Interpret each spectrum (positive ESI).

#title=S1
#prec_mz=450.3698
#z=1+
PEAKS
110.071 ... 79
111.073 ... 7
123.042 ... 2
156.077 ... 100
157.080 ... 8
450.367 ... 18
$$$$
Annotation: His-C20:0, CCCCCCCCCCCCCCCCCCCC(=O)NC(Cc1ncc[nH]1)C(=O)O or a close isomer (C26H47N3O3, [M+H]+). Likely class: Carboxylic acids and derivatives. Retention 7.5 min.
Structure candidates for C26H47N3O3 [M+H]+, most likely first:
His-C20:0, CCCCCCCCCCCCCCCCCCCC(=O)NC(Cc1ncc[nH]1)C(=O)O: 10%
2-(icosanoylamino)-3-(1H-imidazol-5-yl)propanoic acid, CCCCCCCCCCCCCCCCCCCC(=O)NC(Cc1cnc[nH]1)C(=O)O (in silico): 3%
something else: 87%

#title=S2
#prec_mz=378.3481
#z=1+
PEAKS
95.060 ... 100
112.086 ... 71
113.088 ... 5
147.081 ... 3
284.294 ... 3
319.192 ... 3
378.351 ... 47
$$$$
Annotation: C23H44N3O+; most likely C23H43N3O as [M+H]+. No structure assigned. Likely class: Fatty Acyls. Retention 7.7 min.
Structure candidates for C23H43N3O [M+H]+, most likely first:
histamine-C18:0, CCCCCCCCCCCCCCCCCC(=O)NCCc1ncc[nH]1: 27%
something else: 73%

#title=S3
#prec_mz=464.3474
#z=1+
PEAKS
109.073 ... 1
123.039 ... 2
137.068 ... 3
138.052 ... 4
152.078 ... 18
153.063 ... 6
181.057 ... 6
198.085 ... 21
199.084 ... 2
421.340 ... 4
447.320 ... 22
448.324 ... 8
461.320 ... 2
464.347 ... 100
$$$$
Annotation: C24H47N3NaO4+; most likely C24H47N3O4 as [M+Na]+. No structure assigned. Likely class: Carboxylic acids and derivatives. Retention 8.0 min.
Structure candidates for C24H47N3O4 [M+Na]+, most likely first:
5-(carbamoylamino)-2-(octadecanoylamino)pentanoic acid, CCCCCCCCCCCCCCCCCC(=O)NC(CCCNC(N)=O)C(=O)O (in silico): 19%
something else: 81%

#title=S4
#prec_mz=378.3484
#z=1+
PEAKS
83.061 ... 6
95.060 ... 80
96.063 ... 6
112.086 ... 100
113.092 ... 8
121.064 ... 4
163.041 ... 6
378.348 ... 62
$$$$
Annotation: C23H44N3O+; most likely C23H43N3O as [M+H]+. No structure assigned. Likely class: Fatty Acyls. Retention 7.8 min.
Structure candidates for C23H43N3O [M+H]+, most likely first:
histamine-C18:0, CCCCCCCCCCCCCCCCCC(=O)NCCc1ncc[nH]1: 27%
something else: 73%

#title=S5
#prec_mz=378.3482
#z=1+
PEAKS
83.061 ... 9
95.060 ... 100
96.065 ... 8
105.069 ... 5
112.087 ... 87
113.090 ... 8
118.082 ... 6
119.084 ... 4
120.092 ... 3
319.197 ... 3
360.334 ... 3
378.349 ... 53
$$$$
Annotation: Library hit: histamine-C18:0; C23H43N3O; [M+H]+; CCCCCCCCCCCCCCCCCC(=O)NCCc1ncc[nH]1. Branching and double-bond position are not determined by this spectrum. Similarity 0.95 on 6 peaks. Retention 7.7 min.

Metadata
Instrument: maXis
Run details: material: synthetic N-acyl amide mixture from C18:0 fatty acid; run type: standard; method: LC-MS/MS positive mode, maXis Q-ToF
Title: Synthetic mixtures of acyl amides
Tags: acyl amides, lipid
